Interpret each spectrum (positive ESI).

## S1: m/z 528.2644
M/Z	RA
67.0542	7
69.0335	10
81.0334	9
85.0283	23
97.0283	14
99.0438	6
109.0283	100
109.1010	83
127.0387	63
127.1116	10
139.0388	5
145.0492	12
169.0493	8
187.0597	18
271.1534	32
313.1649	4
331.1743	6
C22H42NO13+; most likely C22H38O13 as [M+NH4]+. No structure assigned. Likely class: Saccharolipids. tR 6.9 min.
Peak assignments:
67.0542 C5H7+
69.0335 C4H5O+
81.0334 C5H5O+
85.0283 C4H5O2+
97.0283 C5H5O2+
99.0438 C5H7O2+
109.0283 C6H5O2+
109.1010 C8H13+
127.0387 C6H7O3+
127.1116 C8H15O+
139.0388 C7H7O3+
145.0492 C6H9O4+
169.0493 C8H9O4+
187.0597 C8H11O5+
271.1534 C14H23O5+
331.1743 C16H27O7+

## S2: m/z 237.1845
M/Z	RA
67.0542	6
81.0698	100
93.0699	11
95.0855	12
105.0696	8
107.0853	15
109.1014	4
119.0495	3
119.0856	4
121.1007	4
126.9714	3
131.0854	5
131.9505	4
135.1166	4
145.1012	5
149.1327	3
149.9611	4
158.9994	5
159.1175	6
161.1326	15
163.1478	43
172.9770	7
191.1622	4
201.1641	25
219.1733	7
The ion is C15H25O2+. tR 7.0 min.
Peak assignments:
67.0542 C5H7+
81.0698 C6H9+
93.0699 C7H9+
95.0855 C7H11+
105.0696 C8H9+
107.0853 C8H11+
121.1007 C9H13+
135.1166 C10H15+
159.1175 C12H15+ loss of C3H10O2
161.1326 C12H17+ loss of C3H8O2
163.1478 C12H19+ loss of C3H6O2
201.1641 C15H21+ loss of 2 H2O
219.1733 C15H23O+ loss of H2O

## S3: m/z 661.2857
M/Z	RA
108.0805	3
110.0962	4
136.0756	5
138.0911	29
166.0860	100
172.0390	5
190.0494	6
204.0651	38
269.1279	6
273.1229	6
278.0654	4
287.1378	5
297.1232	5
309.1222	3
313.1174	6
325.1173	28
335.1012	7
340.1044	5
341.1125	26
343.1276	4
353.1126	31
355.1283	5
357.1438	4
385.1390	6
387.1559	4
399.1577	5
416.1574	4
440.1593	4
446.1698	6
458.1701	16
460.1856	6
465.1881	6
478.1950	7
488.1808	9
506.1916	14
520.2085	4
C35H41N4O9+; most likely C35H40N4O9 as [M+H]+. No structure assigned. tR 6.8 min.
Peak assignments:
110.0962 C7H12N+
136.0756 C8H10NO+
138.0911 C8H12NO+
166.0860 C9H12NO2+
172.0390 C10H6NO2+
190.0494 C10H8NO3+
204.0651 C11H10NO3+
269.1279 C16H17N2O2+
273.1229 C15H17N2O3+
278.0654 C13H12NO6+
287.1378 C16H19N2O3+
297.1232 C17H17N2O3+
313.1174 C17H17N2O4+
325.1173 C18H17N2O4+
335.1012 C19H15N2O4+
341.1125 C18H17N2O5+
343.1276 C18H19N2O5+
353.1126 C19H17N2O5+
355.1283 C19H19N2O5+
357.1438 C19H21N2O5+
385.1390 C20H21N2O6+
399.1577 C26H23O4+
440.1593 C26H22N3O4+
446.1698 C25H24N3O5+
458.1701 C26H24N3O5+
460.1856 C26H26N3O5+
488.1808 C27H26N3O6+
506.1916 C27H28N3O7+

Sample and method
Organism or sample type: Nicotiana benthamiana
Mass spectrometer: Q Exactive
This injection: genotype: transient expression of PmSPS1 and CYP719A26
Title: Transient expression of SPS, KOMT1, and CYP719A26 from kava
